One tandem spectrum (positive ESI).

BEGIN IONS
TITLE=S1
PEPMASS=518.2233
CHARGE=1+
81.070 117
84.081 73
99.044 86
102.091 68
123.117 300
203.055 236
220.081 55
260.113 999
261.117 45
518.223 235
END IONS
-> Best ion formula, uncertain: C23H36NO12+. Another ion of the same compound would help confirm this. Confidence 0.64. Elutes at 1.9 min.
Annotated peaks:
- 518.223 C23H36NO12+ (precursor)
- 260.113 C11H18NO6+
- 220.081 C8H14NO6+
- 203.055 C8H11O6+
- 123.117 C9H15+
- 102.091 C5H12NO+
- 99.044 C5H7O2+
- 84.081 C5H10N+
- 81.070 C6H9+

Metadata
Source given for the study: environmental samples
MS platform: Q Exactive
Preparation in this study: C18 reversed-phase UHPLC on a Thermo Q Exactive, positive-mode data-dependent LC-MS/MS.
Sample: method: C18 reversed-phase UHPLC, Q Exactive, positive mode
Study: EMP 500 Metabolomics
